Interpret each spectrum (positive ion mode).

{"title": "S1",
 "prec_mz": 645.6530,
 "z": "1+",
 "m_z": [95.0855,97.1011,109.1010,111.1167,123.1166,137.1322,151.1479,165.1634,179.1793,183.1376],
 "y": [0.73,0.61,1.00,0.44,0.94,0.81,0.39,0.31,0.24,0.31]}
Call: Assigned ions: 137.1322 C10H17+, 123.1166 C9H15+, 111.1167 C8H15+, 109.1010 C8H13+, 97.1011 C7H13+, 95.0855 C7H11+. Tentative composition C44H85O2+. RT 67.6 min.

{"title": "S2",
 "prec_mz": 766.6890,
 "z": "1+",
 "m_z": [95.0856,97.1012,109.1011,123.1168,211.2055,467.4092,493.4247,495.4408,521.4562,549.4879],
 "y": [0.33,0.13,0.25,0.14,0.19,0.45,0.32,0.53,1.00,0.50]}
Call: Level 3: TG 44:1 | C47H88O6 | [M+NH4]+. RT 68.7 min.

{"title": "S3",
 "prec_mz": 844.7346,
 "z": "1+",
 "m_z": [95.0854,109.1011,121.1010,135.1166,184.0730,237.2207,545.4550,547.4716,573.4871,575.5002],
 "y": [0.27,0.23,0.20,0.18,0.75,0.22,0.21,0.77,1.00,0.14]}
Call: Lipid: TG 50:4 (C53H94O6, [M+NH4]+). RT 69.0 min.

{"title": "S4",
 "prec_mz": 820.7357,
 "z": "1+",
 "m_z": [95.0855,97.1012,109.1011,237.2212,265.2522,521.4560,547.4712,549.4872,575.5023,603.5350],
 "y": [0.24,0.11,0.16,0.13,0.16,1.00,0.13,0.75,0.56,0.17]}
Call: Fragment formulas: 549.4872 C35H65O4+, 521.4560 C33H61O4+. triacylglycerol; TG 48:2; C51H94O6; [M+NH4]+. Only the total of carbons and double bonds is known. RT 69.5 min.

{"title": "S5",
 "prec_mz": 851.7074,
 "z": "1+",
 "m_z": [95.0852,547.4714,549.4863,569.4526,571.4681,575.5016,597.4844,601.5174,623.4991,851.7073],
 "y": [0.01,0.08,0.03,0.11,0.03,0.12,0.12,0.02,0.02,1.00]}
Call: Main product ions: 623.4991 C39H68NaO4+, 571.4681 C35H64NaO4+, 95.0852 C7H11+. Likely formula C53H96O6 ([M+Na]+, ion C53H96NaO6+). Likely class: Glycerolipids. RT 69.8 min.

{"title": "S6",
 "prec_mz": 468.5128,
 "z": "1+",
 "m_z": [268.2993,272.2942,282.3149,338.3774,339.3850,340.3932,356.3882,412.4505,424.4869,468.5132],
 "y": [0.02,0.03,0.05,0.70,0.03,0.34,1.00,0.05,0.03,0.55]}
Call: Likely formula C31H66NO ([M]+, ion C31H66NO+). RT 69.8 min.

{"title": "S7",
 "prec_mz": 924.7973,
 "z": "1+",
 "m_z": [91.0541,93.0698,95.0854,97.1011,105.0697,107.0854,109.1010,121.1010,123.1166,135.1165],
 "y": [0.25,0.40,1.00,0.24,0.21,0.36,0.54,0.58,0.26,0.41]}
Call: Likely formula C59H102O6 ([M+NH4]+, ion C59H106NO6+). Likely class: Glycerolipids. RT 70.2 min.

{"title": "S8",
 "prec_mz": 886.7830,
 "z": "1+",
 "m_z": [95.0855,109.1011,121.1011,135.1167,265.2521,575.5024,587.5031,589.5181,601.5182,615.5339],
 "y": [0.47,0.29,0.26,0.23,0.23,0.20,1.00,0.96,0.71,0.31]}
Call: Lipid: TG 53:4 (C56H100O6, [M+NH4]+). Sum composition; the individual chains are not resolved. RT 70.4 min.

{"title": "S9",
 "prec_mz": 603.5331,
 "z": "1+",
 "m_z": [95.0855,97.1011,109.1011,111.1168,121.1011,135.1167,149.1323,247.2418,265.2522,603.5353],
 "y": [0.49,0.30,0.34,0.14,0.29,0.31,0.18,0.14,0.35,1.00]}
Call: Composition C39H71O4+; not identified further. Likely class: Glycerolipids. RT 70.5 min.

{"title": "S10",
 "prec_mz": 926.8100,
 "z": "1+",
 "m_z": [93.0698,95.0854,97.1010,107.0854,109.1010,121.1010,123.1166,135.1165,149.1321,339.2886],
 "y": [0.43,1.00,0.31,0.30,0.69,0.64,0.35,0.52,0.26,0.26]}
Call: Main product ions: 121.1010 C9H13+, 109.1010 C8H13+, 95.0854 C7H11+. Likely formula C59H104O6 ([M+NH4]+, ion C59H108NO6+). RT 70.6 min.

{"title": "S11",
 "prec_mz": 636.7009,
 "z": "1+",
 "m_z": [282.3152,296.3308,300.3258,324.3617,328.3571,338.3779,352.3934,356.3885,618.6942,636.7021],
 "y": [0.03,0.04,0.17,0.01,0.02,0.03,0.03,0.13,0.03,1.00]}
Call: Tentative composition C43H90NO+. RT 70.8 min.

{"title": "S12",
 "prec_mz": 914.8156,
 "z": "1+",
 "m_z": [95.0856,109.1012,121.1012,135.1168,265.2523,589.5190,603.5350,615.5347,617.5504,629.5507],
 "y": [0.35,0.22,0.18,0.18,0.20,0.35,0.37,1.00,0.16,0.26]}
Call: Lipid: TG 55:4 (C58H104O6, [M+NH4]+). Only the total of carbons and double bonds is known. RT 70.9 min.

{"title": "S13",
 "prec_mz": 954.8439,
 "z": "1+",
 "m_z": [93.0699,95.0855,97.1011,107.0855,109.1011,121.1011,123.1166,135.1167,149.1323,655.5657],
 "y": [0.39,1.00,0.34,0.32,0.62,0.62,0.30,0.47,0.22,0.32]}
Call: triacylglycerol; TG 58:5; C61H108O6; [M+NH4]+. RT 71.3 min.

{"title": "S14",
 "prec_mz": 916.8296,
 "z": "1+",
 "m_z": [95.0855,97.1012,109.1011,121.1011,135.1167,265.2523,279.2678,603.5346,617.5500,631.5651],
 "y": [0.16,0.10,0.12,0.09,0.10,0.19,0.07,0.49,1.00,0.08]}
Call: Peaks explained: 617.5500 C40H73O4+, 603.5346 C39H71O4+. Level 3: TG 55:3 | C58H106O6 | [M+NH4]+. RT 71.4 min.

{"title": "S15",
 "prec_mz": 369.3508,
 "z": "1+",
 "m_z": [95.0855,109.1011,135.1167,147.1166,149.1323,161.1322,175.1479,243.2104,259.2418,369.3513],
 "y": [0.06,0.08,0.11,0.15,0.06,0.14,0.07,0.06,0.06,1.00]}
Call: Peaks explained: 175.1479 C13H19+, 161.1322 C12H17+, 147.1166 C11H15+, 135.1167 C10H15+, 109.1011 C8H13+, 95.0855 C7H11+. Composition C27H45+; not identified further. Likely class: Steroids and steroid derivatives. RT 71.5 min.

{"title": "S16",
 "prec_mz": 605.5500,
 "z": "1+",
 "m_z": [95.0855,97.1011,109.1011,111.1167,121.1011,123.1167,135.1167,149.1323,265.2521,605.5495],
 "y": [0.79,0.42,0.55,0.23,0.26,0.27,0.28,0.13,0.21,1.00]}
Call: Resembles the [M+H-H2O]+ spectrum of DG 34:1 (m/z 577.5190); the precursor differs by +C2H4. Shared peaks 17, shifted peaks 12. That gives C39H73O4+. The formula is firmer than the structure. RT 71.8 min.

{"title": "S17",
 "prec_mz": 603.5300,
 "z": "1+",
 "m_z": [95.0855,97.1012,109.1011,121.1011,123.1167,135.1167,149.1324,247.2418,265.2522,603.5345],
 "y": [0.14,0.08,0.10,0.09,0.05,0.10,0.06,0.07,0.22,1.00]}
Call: Likely formula C39H72O5 ([M+H-H2O]+, ion C39H71O4+). Likely class: Glycerolipids. RT 71.8 min.

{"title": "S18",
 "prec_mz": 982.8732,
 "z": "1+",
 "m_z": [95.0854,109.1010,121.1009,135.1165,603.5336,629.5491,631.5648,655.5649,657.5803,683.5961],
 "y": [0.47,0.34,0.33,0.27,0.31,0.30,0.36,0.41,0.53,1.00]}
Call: Lipid: TG 60:5 (C63H112O6, [M+NH4]+). Only the total of carbons and double bonds is known. RT 72.0 min.

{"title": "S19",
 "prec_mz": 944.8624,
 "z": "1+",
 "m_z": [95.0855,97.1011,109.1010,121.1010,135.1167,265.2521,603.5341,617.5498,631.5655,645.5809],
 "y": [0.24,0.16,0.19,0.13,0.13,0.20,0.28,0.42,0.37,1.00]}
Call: Fragment formulas: 645.5809 C42H77O4+, 631.5655 C41H75O4+, 617.5498 C40H73O4+, 603.5341 C39H71O4+. triacylglycerol; TG 57:3; C60H110O6; [M+NH4]+. Sum composition; the individual chains are not resolved. RT 72.1 min.

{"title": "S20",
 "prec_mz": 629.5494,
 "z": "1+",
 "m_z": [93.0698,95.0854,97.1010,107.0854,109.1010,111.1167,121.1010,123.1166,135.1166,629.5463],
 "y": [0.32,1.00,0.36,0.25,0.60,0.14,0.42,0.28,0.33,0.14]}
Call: Tentative composition C41H73O4+. RT 72.2 min.

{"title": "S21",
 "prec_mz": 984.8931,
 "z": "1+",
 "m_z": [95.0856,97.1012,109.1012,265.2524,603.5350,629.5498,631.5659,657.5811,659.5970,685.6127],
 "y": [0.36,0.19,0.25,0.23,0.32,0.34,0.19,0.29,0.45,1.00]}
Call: triacylglycerol; TG 60:4; C63H114O6; [M+NH4]+. RT 72.4 min.

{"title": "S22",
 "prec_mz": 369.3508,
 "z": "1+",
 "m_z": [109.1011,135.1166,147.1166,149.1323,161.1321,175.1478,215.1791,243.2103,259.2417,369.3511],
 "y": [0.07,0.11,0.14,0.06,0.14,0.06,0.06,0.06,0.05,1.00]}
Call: Composition C27H45+; not identified further. Likely class: Steroids and steroid derivatives. RT 72.5 min.

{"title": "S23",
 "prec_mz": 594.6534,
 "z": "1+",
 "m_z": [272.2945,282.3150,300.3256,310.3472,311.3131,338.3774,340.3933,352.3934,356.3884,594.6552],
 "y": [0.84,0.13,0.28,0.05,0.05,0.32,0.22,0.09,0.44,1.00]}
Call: Composition C40H84NO+; not identified further. RT 73.0 min.

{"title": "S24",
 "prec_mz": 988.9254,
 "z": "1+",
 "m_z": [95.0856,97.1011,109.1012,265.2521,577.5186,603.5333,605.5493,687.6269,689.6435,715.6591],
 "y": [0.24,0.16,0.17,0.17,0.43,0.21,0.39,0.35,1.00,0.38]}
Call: Main product ions: 689.6435 C45H85O4+, 605.5493 C39H73O4+, 577.5186 C37H69O4+. triacylglycerol; TG 60:2; C63H118O6; [M+NH4]+. Sum composition; the individual chains are not resolved. RT 73.5 min.

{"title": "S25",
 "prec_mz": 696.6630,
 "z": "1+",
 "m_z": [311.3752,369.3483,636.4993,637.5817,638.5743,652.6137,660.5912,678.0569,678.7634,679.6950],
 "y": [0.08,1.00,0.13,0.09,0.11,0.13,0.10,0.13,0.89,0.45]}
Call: [M+NH4]+ of CE 20:1, C47H82O2 (rule-based lipid annotation). Double-bond position and branching are not determined. RT 73.6 min.

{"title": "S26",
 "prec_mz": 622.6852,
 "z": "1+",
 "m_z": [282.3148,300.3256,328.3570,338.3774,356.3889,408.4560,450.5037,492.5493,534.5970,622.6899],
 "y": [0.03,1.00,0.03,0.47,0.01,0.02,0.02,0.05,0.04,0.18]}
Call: Fragments: 338.3774 C23H48N+, 300.3256 C19H42NO+. Composition C42H88NO+; not identified further. Likely class: Organonitrogen compounds. RT 73.8 min.

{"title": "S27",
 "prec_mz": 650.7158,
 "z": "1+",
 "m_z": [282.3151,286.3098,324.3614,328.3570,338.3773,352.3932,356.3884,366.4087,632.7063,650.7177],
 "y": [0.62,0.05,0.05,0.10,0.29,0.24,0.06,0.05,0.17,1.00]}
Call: Likely formula C44H91NO ([M+H]+, ion C44H92NO+). RT 74.1 min.

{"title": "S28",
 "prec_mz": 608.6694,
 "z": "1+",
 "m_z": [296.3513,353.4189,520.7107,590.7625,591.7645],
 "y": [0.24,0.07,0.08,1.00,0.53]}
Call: No annotation. RT 74.4 min.

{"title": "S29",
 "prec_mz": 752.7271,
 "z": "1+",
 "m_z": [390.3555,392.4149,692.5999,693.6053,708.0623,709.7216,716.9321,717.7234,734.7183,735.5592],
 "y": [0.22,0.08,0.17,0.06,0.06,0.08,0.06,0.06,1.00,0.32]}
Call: Fragments: 734.7183 C51H92NO+, 709.7216 C50H93O+. Composition C51H94NO2+; not identified further. RT 75.1 min.

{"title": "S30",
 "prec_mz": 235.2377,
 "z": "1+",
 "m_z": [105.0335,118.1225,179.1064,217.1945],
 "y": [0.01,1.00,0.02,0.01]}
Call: Composition C12H31N2O2+; not identified further. RT 77.0 min.

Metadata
Source: Homo sapiens
Instrument: LTQ Orbitrap Velos
Study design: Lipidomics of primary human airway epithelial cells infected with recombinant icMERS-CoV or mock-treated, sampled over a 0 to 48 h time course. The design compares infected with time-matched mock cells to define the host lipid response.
This injection: extract: MPLEx chloroform/methanol, lipid phase; treatment: mock infection; time: 48 h; material: primary human airway epithelial cells; method: lipidomics, positive mode, LC-MS/MS, LTQ Orbitrap Velos
Data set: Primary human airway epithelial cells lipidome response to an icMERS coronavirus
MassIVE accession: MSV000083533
